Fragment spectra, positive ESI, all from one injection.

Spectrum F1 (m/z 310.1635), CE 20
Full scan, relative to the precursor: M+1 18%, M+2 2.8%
strong, over 50%: 251.090 [C13H15O5+ (loss of C3H9N)] | medium, 10 to 50%: 119.050	147.044 [C9H7O2+ coumaroyl acylium]	175.039	207.066	252.095 | weak, up to 10%: 129.034 [C9H5O+]	148.049	149.025	162.032	163.040 [C9H7O3+ caffeoyl acylium]	164.047	176.043	236.066
ID: Level 2: Sinapine | C16H24NO5 | [M]+ | COc1cc(C=CC(=O)OCC[N+](C)(C)C)cc(OC)c1O. Class: Phenylpropanoids and polyketides > Cinnamic acids and derivatives. Elutes at 0.2 min.

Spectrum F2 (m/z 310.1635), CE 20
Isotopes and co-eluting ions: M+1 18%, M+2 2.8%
strong, over 50%: 251.091 [C13H15O5+ (loss of C3H9N)] | medium, 10 to 50%: 119.051	147.044 [C9H7O2+ coumaroyl acylium]	175.040	207.065 [C11H11O4+]	252.095 | weak, up to 10%: 129.036	148.049	149.023 [C8H5O3+]	163.041	164.049	176.043	208.070	253.095
ID: Sinapine, C16H24NO5, [M]+, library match (level 2). SMILES COc1cc(C=CC(=O)OCC[N+](C)(C)C)cc(OC)c1O. Belongs to Phenylpropanoids and polyketides > Cinnamic acids and derivatives. Elutes at 0.2 min.

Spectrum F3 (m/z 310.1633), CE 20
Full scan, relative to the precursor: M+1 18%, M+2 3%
strong, over 50%: 251.091 [C13H15O5+ (loss of C3H9N)] | medium, 10 to 50%: 119.050 [C8H7O+]	147.044 [C9H7O2+ coumaroyl acylium]	175.039	207.065 [C11H11O4+]	252.094 | weak, up to 10%: 129.034 [C9H5O+]	163.039 [C9H7O3+ caffeoyl acylium]	164.046	176.043	179.070 [C10H11O3+]	208.071	236.070	253.096
ID: Putatively Sinapine (C16H24NO5, [M]+): COc1cc(C=CC(=O)OCC[N+](C)(C)C)cc(OC)c1O. Compound class: Phenylpropanoids and polyketides > Cinnamic acids and derivatives. Elutes at 0.2 min.

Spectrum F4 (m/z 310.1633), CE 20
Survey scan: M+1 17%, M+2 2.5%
strong, over 50%: 251.090 [C13H15O5+ (loss of C3H9N)] | medium, 10 to 50%: 119.050 [C8H7O+]	147.045 [C9H7O2+ coumaroyl acylium]	175.040	207.065 [C11H11O4+]	252.094 | weak, up to 10%: 120.052	129.034 [C9H5O+]	147.036	148.049	164.045	176.042	208.070	236.068
ID: Sinapine, C16H24NO5, [M]+, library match (level 2). SMILES C(C[N+](C)(C)C)OC(=O)C=Cc1cc(OC)c(O)c(OC)c1. Compound class: Cinnamic acids and derivatives. Elutes at 0.3 min.

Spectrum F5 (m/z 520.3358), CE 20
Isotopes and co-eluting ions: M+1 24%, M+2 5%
strong, over 50%: 104.106 [C5H14NO+]	184.073 [C5H15NO4P+] | medium, 10 to 50%: 520.336 [precursor] | weak, up to 10%: 123.121	124.999	125.007	185.077	186.071	258.113 [C15H16NO3+]	337.265	367.769	386.240
ID: Fragments are those of a lysophosphatidylcholine. Mass fits LPC 18:2, C26H50NO7P, as [M+H]+. Elutes at 1.7 min.

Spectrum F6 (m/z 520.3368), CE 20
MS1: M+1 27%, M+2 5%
strong, over 50%: 104.108 [C5H14NO+]	184.075 | medium, 10 to 50%: 125.010 [C5H3NO3+•]	520.333 | weak, up to 10%: 103.951	109.074	109.108	152.146	166.064	185.067	258.099	343.922	502.163	502.310
ID: lysophosphatidylcholine; LPC 18:2; C26H50NO7P; [M+H]+. Elutes at 1.7 min.

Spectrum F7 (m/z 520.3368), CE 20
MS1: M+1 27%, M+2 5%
strong, over 50%: 104.108	184.074 [C5H15NO4P+] | medium, 10 to 50%: 125.003	184.085	185.073 | weak, up to 10%: 166.067	184.048	251.858	258.110 [C8H21NO6P+]	338.286	396.675	443.266	503.310	503.350
ID: Fragments are those of a lysophosphatidylcholine. Mass fits LPC 18:2, C26H50NO7P, as [M+H]+. The chain is known only by its carbons and double bonds. Elutes at 1.7 min.

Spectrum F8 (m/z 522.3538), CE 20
strong, over 50%: 104.107 [C5H14NO+]	184.072 [C9H12O4+•]	184.081 | weak, up to 10%: 105.110	124.998	184.885	185.068	185.079	250.184	339.279	400.968	504.373	505.333	505.360
ID: Lipid: LPC 18:1 (C26H52NO7P, [M+H]+). Double-bond position and branching are not determined. Elutes at 2.0 min.

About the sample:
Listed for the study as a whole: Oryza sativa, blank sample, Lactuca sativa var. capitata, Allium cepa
Mass spectrometer: Waters Xevo G2 Q-Tof
Sample: tissue: seed; organism: Brassica napus
Project: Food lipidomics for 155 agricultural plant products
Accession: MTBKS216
